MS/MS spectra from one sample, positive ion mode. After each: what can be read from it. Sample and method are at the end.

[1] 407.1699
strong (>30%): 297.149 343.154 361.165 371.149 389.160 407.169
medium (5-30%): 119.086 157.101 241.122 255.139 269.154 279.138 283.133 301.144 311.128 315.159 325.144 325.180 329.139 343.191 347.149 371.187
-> Composition C21H27O8+; not identified further. tR 354 s.
Fragment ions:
  119.086 C9H11+
  157.101 C12H13+
  241.122 C16H17O2+
  255.139 C17H19O2+
  269.154 C18H21O2+
  279.138 C19H19O2+
  283.133 C18H19O3+
  297.149 C19H21O3+
  301.144 C18H21O4+
  311.128 C19H19O4+ loss of C2H8O4
  315.159 C19H23O4+ loss of C2H4O4
  325.144 C20H21O4+ loss of CH6O4
  329.139 C19H21O5+ loss of C2H6O3
  343.154 C20H23O5+ loss of CH2O2 + H2O
  347.149 C19H23O6+ loss of C2H4O2
  361.165 C20H25O6+ loss of CH2O2
  371.149 C21H23O6+ loss of 2 H2O
  389.160 C21H25O7+ loss of H2O
  407.169 C21H27O8+ precursor

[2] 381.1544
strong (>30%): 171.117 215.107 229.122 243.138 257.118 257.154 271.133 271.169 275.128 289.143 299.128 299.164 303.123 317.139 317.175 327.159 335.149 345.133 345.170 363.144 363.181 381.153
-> Composition C19H25O8+; not identified further. tR 354 s.
Fragment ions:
  171.117 C13H15+
  215.107 C14H15O2+
  229.122 C15H17O2+
  243.138 C16H19O2+
  257.118 C16H17O3+
  257.154 C17H21O2+
  271.133 C17H19O3+
  275.128 C16H19O4+
  289.143 C17H21O4+ loss of C2H4O4
  299.128 C18H19O4+ loss of CH6O4
  303.123 C17H19O5+ loss of C2H6O3
  317.139 C18H21O5+ loss of CH2O2 + H2O
  335.149 C18H23O6+ loss of CH2O2
  345.133 C19H21O6+ loss of 2 H2O
  363.144 C19H23O7+ loss of H2O
  381.153 C19H25O8+ precursor

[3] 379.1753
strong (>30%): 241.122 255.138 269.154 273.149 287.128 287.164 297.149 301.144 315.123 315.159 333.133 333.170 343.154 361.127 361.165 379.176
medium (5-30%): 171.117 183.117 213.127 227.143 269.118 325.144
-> Composition C20H27O7+; not identified further. tR 354 s.
Fragment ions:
  171.117 C13H15+
  183.117 C14H15+
  213.127 C15H17O+
  227.143 C16H19O+
  241.122 C16H17O2+
  255.138 C17H19O2+
  269.118 C17H17O3+
  269.154 C18H21O2+
  273.149 C17H21O3+
  287.128 C17H19O4+ loss of C3H8O3
  287.164 C18H23O3+ loss of C2H4O4
  297.149 C19H21O3+ loss of CH6O4
  301.144 C18H21O4+ loss of C2H6O3
  315.123 C18H19O5+ loss of C2H8O2
  315.159 C19H23O4+ loss of CH2O2 + H2O
  325.144 C20H21O4+ loss of 3 H2O
  333.133 C18H21O6+ loss of C2H6O
  333.170 C19H25O5+ loss of CH2O2
  343.154 C20H23O5+ loss of 2 H2O
  361.165 C20H25O6+ loss of H2O
  379.176 C20H27O7+ precursor

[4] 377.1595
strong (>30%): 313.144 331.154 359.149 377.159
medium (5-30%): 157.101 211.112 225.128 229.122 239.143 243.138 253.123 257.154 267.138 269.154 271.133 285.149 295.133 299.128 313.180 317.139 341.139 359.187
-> Composition C20H25O7+; not identified further. tR 354 s.
Fragment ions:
  157.101 C12H13+
  211.112 C15H15O+
  225.128 C16H17O+
  229.122 C15H17O2+
  239.143 C17H19O+
  243.138 C16H19O2+
  253.123 C17H17O2+
  257.154 C17H21O2+
  267.138 C18H19O2+
  269.154 C18H21O2+
  271.133 C17H19O3+
  285.149 C18H21O3+ loss of C2H4O4
  295.133 C19H19O3+ loss of CH6O4
  299.128 C18H19O4+ loss of C2H6O3
  313.144 C19H21O4+ loss of CH2O2 + H2O
  317.139 C18H21O5+ loss of C2H4O2
  331.154 C19H23O5+ loss of CH2O2
  341.139 C20H21O5+ loss of 2 H2O
  359.149 C20H23O6+ loss of H2O
  377.159 C20H25O7+ precursor

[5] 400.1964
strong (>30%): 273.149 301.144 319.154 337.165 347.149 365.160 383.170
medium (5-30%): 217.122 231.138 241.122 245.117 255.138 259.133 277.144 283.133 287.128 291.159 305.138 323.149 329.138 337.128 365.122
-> Ion C19H30NO8+, likely [M+NH4]+ of C19H26O8; structure open. tR 355 s.
Fragment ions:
  217.122 C14H17O2+
  231.138 C15H19O2+
  241.122 C16H17O2+
  255.138 C17H19O2+
  259.133 C16H19O3+
  273.149 C17H21O3+
  277.144 C16H21O4+
  283.133 C18H19O3+
  287.128 C17H19O4+
  291.159 C17H23O4+
  301.144 C18H21O4+ loss of CH9NO4
  305.138 C17H21O5+ loss of C2H9NO3
  319.154 C18H23O5+ loss of CH7NO3
  323.149 C17H23O6+ loss of C2H7NO2
  329.138 C19H21O5+ loss of H9NO3
  337.128 C17H21O7+ loss of C2H9NO
  337.165 C18H25O6+ loss of CH5NO2
  347.149 C19H23O6+ loss of 2 H2O + NH3
  365.160 C19H25O7+ loss of H2O + NH3
  383.170 C19H27O8+ loss of NH3

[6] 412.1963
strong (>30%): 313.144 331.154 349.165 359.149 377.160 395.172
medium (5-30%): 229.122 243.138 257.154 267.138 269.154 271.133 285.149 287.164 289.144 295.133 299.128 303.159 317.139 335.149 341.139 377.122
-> Ion C20H30NO8+, likely [M+NH4]+ of C20H26O8; structure open. tR 355 s.
Fragment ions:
  229.122 C15H17O2+
  243.138 C16H19O2+
  257.154 C17H21O2+
  267.138 C18H19O2+
  269.154 C18H21O2+
  271.133 C17H19O3+
  285.149 C18H21O3+
  287.164 C18H23O3+
  289.144 C17H21O4+
  295.133 C19H19O3+
  299.128 C18H19O4+
  303.159 C18H23O4+
  313.144 C19H21O4+ loss of CH9NO4
  317.139 C18H21O5+ loss of C2H9NO3
  331.154 C19H23O5+ loss of CH7NO3
  335.149 C18H23O6+ loss of C2H7NO2
  341.139 C20H21O5+ loss of H9NO3
  349.165 C19H25O6+ loss of CH5NO2
  359.149 C20H23O6+ loss of 2 H2O + NH3
  377.160 C20H25O7+ loss of H2O + NH3

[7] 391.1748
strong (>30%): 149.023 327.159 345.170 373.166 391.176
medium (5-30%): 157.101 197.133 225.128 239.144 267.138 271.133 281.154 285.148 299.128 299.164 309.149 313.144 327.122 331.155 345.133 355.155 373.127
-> Composition C21H27O7+; not identified further. tR 356 s.
Fragment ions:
  149.023 C8H5O3+
  157.101 C12H13+
  197.133 C15H17+
  225.128 C16H17O+
  239.144 C17H19O+
  267.138 C18H19O2+
  271.133 C17H19O3+
  281.154 C19H21O2+
  285.148 C18H21O3+
  299.128 C18H19O4+ loss of C3H8O3
  299.164 C19H23O3+ loss of C2H4O4
  309.149 C20H21O3+ loss of CH6O4
  313.144 C19H21O4+ loss of C2H6O3
  327.122 C19H19O5+ loss of C2H8O2
  327.159 C20H23O4+ loss of CH2O2 + H2O
  331.155 C19H23O5+ loss of C2H4O2
  345.133 C19H21O6+ loss of C2H6O
  345.170 C20H25O5+ loss of CH2O2
  355.155 C21H23O5+ loss of 2 H2O
  373.166 C21H25O6+ loss of H2O
  391.176 C21H27O7+ precursor

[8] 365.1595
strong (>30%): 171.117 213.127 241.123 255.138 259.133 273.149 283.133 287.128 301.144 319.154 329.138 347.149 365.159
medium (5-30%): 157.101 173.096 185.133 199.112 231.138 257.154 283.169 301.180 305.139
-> Composition C19H25O7+; not identified further. tR 356 s.
Fragment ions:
  157.101 C12H13+
  171.117 C13H15+
  173.096 C12H13O+
  185.133 C14H17+
  199.112 C14H15O+
  213.127 C15H17O+
  231.138 C15H19O2+
  241.123 C16H17O2+
  255.138 C17H19O2+
  257.154 C17H21O2+
  259.133 C16H19O3+
  273.149 C17H21O3+ loss of C2H4O4
  283.133 C18H19O3+ loss of CH6O4
  287.128 C17H19O4+ loss of C2H6O3
  301.144 C18H21O4+ loss of CH2O2 + H2O
  305.139 C17H21O5+ loss of C2H4O2
  319.154 C18H23O5+ loss of CH2O2
  329.138 C19H21O5+ loss of 2 H2O
  347.149 C19H23O6+ loss of H2O
  365.159 C19H25O7+ precursor

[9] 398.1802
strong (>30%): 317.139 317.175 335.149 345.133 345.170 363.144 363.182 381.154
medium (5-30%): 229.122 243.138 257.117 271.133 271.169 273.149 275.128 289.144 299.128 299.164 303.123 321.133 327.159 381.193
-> Ion C19H28NO8+, likely [M+NH4]+ of C19H24O8; structure open. tR 356 s.
Fragment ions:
  229.122 C15H17O2+
  243.138 C16H19O2+
  257.117 C16H17O3+
  271.133 C17H19O3+
  271.169 C18H23O2+
  273.149 C17H21O3+
  275.128 C16H19O4+
  289.144 C17H21O4+
  299.128 C18H19O4+ loss of CH9NO4
  303.123 C17H19O5+ loss of C2H9NO3
  317.139 C18H21O5+ loss of CH7NO3
  321.133 C17H21O6+ loss of C2H7NO2
  335.149 C18H23O6+ loss of CH5NO2
  345.133 C19H21O6+ loss of 2 H2O + NH3
  363.144 C19H23O7+ loss of H2O + NH3
  381.154 C19H25O8+ loss of NH3

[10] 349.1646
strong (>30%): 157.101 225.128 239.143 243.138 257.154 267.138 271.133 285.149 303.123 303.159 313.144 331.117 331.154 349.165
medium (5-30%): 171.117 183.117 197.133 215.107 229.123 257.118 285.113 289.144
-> Composition C19H25O6+; not identified further. tR 357 s.
Fragment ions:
  157.101 C12H13+
  171.117 C13H15+
  183.117 C14H15+
  197.133 C15H17+
  215.107 C14H15O2+
  225.128 C16H17O+
  229.123 C15H17O2+
  239.143 C17H19O+
  243.138 C16H19O2+
  257.118 C16H17O3+ loss of C3H8O3
  257.154 C17H21O2+ loss of C2H4O4
  267.138 C18H19O2+ loss of CH6O4
  271.133 C17H19O3+ loss of C2H6O3
  285.113 C17H17O4+ loss of C2H8O2
  285.149 C18H21O3+ loss of CH2O2 + H2O
  289.144 C17H21O4+ loss of C2H4O2
  303.123 C17H19O5+ loss of C2H6O
  303.159 C18H23O4+ loss of CH2O2
  313.144 C19H21O4+ loss of 2 H2O
  331.154 C19H23O5+ loss of H2O
  349.165 C19H25O6+ precursor

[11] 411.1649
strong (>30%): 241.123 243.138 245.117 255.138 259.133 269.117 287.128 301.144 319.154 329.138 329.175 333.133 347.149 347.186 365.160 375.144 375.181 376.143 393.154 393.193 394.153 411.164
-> Composition C20H27O9+; not identified further. tR 357 s.
Fragment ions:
  241.123 C16H17O2+
  243.138 C16H19O2+
  245.117 C15H17O3+
  255.138 C17H19O2+
  259.133 C16H19O3+
  269.117 C17H17O3+
  287.128 C17H19O4+
  301.144 C18H21O4+
  319.154 C18H23O5+ loss of C2H4O4
  329.138 C19H21O5+ loss of CH6O4
  333.133 C18H21O6+ loss of C2H6O3
  347.149 C19H23O6+ loss of CH2O2 + H2O
  365.160 C19H25O7+ loss of CH2O2
  375.144 C20H23O7+ loss of 2 H2O
  393.154 C20H25O8+ loss of H2O
  411.164 C20H27O9+ precursor

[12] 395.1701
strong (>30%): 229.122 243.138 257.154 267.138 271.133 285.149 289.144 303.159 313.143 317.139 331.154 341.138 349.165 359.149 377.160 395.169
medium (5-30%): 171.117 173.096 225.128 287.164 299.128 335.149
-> Composition C20H27O8+; not identified further. tR 357 s.
Fragment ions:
  171.117 C13H15+
  173.096 C12H13O+
  225.128 C16H17O+
  229.122 C15H17O2+
  243.138 C16H19O2+
  257.154 C17H21O2+
  267.138 C18H19O2+
  271.133 C17H19O3+
  285.149 C18H21O3+
  287.164 C18H23O3+
  289.144 C17H21O4+
  299.128 C18H19O4+ loss of C2H8O4
  303.159 C18H23O4+ loss of C2H4O4
  313.143 C19H21O4+ loss of CH6O4
  317.139 C18H21O5+ loss of C2H6O3
  331.154 C19H23O5+ loss of CH2O2 + H2O
  335.149 C18H23O6+ loss of C2H4O2
  341.138 C20H21O5+ loss of 3 H2O
  349.165 C19H25O6+ loss of CH2O2
  359.149 C20H23O6+ loss of 2 H2O
  377.160 C20H25O7+ loss of H2O
  395.169 C20H27O8+ precursor

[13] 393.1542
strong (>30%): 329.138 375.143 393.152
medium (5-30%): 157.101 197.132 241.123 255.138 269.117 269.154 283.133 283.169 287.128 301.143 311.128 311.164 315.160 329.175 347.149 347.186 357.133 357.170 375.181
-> Composition C20H25O8+; not identified further. tR 358 s.
Fragment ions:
  157.101 C12H13+
  197.132 C15H17+
  241.123 C16H17O2+
  255.138 C17H19O2+
  269.117 C17H17O3+
  269.154 C18H21O2+
  283.133 C18H19O3+
  287.128 C17H19O4+
  301.143 C18H21O4+ loss of C2H4O4
  311.128 C19H19O4+ loss of CH6O4
  315.160 C19H23O4+ loss of CH2O4
  329.138 C19H21O5+ loss of CH2O2 + H2O
  347.149 C19H23O6+ loss of CH2O2
  357.133 C20H21O6+ loss of 2 H2O
  375.143 C20H23O7+ loss of H2O
  393.152 C20H25O8+ precursor

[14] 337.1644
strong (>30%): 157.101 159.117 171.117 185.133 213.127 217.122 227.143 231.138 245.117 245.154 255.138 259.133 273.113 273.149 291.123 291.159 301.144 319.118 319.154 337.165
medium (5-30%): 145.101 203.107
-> Composition C18H25O6+; not identified further. tR 358 s.
Fragment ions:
  145.101 C11H13+
  157.101 C12H13+
  159.117 C12H15+
  171.117 C13H15+
  185.133 C14H17+
  203.107 C13H15O2+
  213.127 C15H17O+
  217.122 C14H17O2+
  227.143 C16H19O+
  231.138 C15H19O2+
  245.117 C15H17O3+ loss of C3H8O3
  245.154 C16H21O2+ loss of C2H4O4
  255.138 C17H19O2+ loss of CH6O4
  259.133 C16H19O3+ loss of C2H6O3
  273.113 C16H17O4+ loss of C2H8O2
  273.149 C17H21O3+ loss of CH2O2 + H2O
  291.123 C16H19O5+ loss of C2H6O
  291.159 C17H23O4+ loss of CH2O2
  301.144 C18H21O4+ loss of 2 H2O
  319.154 C18H23O5+ loss of H2O
  337.165 C18H25O6+ precursor

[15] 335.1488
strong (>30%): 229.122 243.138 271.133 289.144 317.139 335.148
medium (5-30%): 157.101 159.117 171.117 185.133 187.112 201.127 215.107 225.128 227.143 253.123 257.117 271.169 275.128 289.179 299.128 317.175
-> Composition C18H23O6+; not identified further. tR 358 s.
Fragment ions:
  157.101 C12H13+
  159.117 C12H15+
  171.117 C13H15+
  185.133 C14H17+
  187.112 C13H15O+
  201.127 C14H17O+
  215.107 C14H15O2+
  225.128 C16H17O+
  227.143 C16H19O+
  229.122 C15H17O2+
  243.138 C16H19O2+ loss of C2H4O4
  253.123 C17H17O2+ loss of CH6O4
  257.117 C16H17O3+ loss of C2H6O3
  271.133 C17H19O3+ loss of CH2O2 + H2O
  275.128 C16H19O4+ loss of C2H4O2
  289.144 C17H21O4+ loss of CH2O2
  299.128 C18H19O4+ loss of 2 H2O
  317.139 C18H21O5+ loss of H2O
  335.148 C18H23O6+ precursor

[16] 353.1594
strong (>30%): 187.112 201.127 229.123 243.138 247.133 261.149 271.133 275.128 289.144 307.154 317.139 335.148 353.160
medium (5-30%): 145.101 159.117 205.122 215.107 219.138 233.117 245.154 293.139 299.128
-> Ion C18H25O7+, likely [M+H]+ of C18H24O7; structure open. tR 359 s.
Ranked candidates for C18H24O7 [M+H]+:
  CC1C(=O)OC2CC34C5CC(C(C)(C)C)C3C(O)OC4(C(=O)O5)C21O: 0.07
  CC(=O)C1=C(C(=O)O)OC2C(O)C3(O)CCCCC3C(C)(C1=O)C2C: 0.04
  other: 0.89
Fragment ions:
  145.101 C11H13+
  159.117 C12H15+
  187.112 C13H15O+
  201.127 C14H17O+
  205.122 C13H17O2+
  215.107 C14H15O2+
  219.138 C14H19O2+
  229.123 C15H17O2+
  233.117 C14H17O3+
  243.138 C16H19O2+
  245.154 C16H21O2+
  247.133 C15H19O3+
  261.149 C16H21O3+ loss of C2H4O4
  271.133 C17H19O3+ loss of CH6O4
  275.128 C16H19O4+ loss of C2H6O3
  289.144 C17H21O4+ loss of CH2O2 + H2O
  293.139 C16H21O5+ loss of C2H4O2
  299.128 C18H19O4+ loss of 3 H2O
  307.154 C17H23O5+ loss of CH2O2
  317.139 C18H21O5+ loss of 2 H2O
  335.148 C18H23O6+ loss of H2O
  353.160 C18H25O7+ precursor

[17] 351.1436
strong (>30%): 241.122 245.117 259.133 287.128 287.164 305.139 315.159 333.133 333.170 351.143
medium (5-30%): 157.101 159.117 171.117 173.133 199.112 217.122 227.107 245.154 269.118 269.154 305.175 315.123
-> Composition C18H23O7+; not identified further. tR 359 s.
Fragment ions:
  157.101 C12H13+
  159.117 C12H15+
  171.117 C13H15+
  173.133 C13H17+
  199.112 C14H15O+
  217.122 C14H17O2+
  227.107 C15H15O2+
  241.122 C16H17O2+
  245.117 C15H17O3+
  245.154 C16H21O2+
  259.133 C16H19O3+ loss of C2H4O4
  269.118 C17H17O3+ loss of CH6O4
  287.128 C17H19O4+ loss of CH2O2 + H2O
  305.139 C17H21O5+ loss of CH2O2
  315.123 C18H19O5+ loss of 2 H2O
  333.133 C18H21O6+ loss of H2O
  351.143 C18H23O7+ precursor

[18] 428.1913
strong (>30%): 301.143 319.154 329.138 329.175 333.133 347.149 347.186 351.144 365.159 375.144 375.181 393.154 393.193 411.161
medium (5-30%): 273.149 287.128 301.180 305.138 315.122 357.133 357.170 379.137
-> Ion C20H30NO9+, likely [M+NH4]+ of C20H26O9; structure open. tR 359 s.
Fragment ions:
  273.149 C17H21O3+
  287.128 C17H19O4+
  301.143 C18H21O4+
  301.180 C19H25O3+
  305.138 C17H21O5+
  315.122 C18H19O5+
  319.154 C18H23O5+
  329.138 C19H21O5+ loss of CH9NO4
  333.133 C18H21O6+ loss of C2H9NO3
  347.149 C19H23O6+ loss of CH7NO3
  351.144 C18H23O7+ loss of C2H7NO2
  357.133 C20H21O6+ loss of H9NO3
  365.159 C19H25O7+ loss of CH5NO2
  375.144 C20H23O7+ loss of 2 H2O + NH3
  393.154 C20H25O8+ loss of H2O + NH3

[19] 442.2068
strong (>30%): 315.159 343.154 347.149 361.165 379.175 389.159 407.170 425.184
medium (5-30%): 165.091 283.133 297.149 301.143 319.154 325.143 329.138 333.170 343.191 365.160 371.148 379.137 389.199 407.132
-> Ion C21H32NO9+, likely [M+NH4]+ of C21H28O9; structure open. tR 359 s.
Fragment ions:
  165.091 C10H13O2+
  283.133 C18H19O3+
  297.149 C19H21O3+
  301.143 C18H21O4+
  315.159 C19H23O4+
  319.154 C18H23O5+
  325.143 C20H21O4+
  329.138 C19H21O5+
  333.170 C19H25O5+
  343.154 C20H23O5+ loss of CH9NO4
  347.149 C19H23O6+ loss of C2H9NO3
  361.165 C20H25O6+ loss of CH7NO3
  365.160 C19H25O7+ loss of C2H7NO2
  371.148 C21H23O6+ loss of H9NO3
  379.175 C20H27O7+ loss of CH5NO2
  389.159 C21H25O7+ loss of 2 H2O + NH3
  407.170 C21H27O8+ loss of H2O + NH3

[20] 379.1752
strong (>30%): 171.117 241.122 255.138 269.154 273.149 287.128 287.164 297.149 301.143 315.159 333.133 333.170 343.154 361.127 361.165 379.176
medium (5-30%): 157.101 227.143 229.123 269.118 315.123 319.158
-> Composition C20H27O7+; not identified further. tR 360 s.
Fragment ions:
  157.101 C12H13+
  171.117 C13H15+
  227.143 C16H19O+
  229.123 C15H17O2+
  241.122 C16H17O2+
  255.138 C17H19O2+
  269.118 C17H17O3+
  269.154 C18H21O2+
  273.149 C17H21O3+
  287.128 C17H19O4+ loss of C3H8O3
  287.164 C18H23O3+ loss of C2H4O4
  297.149 C19H21O3+ loss of CH6O4
  301.143 C18H21O4+ loss of C2H6O3
  315.123 C18H19O5+ loss of C2H8O2
  315.159 C19H23O4+ loss of CH2O2 + H2O
  333.133 C18H21O6+ loss of C2H6O
  333.170 C19H25O5+ loss of CH2O2
  343.154 C20H23O5+ loss of 2 H2O
  361.165 C20H25O6+ loss of H2O
  379.176 C20H27O7+ precursor

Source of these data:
Source given for the study: environmental samples
Mass spectrometer: Q Exactive
Method: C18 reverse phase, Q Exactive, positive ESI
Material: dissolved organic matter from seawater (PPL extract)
Extract: solid phase extraction (PPL), methanol
Dataset: Lab ETNP 2017 and 2018
MassIVE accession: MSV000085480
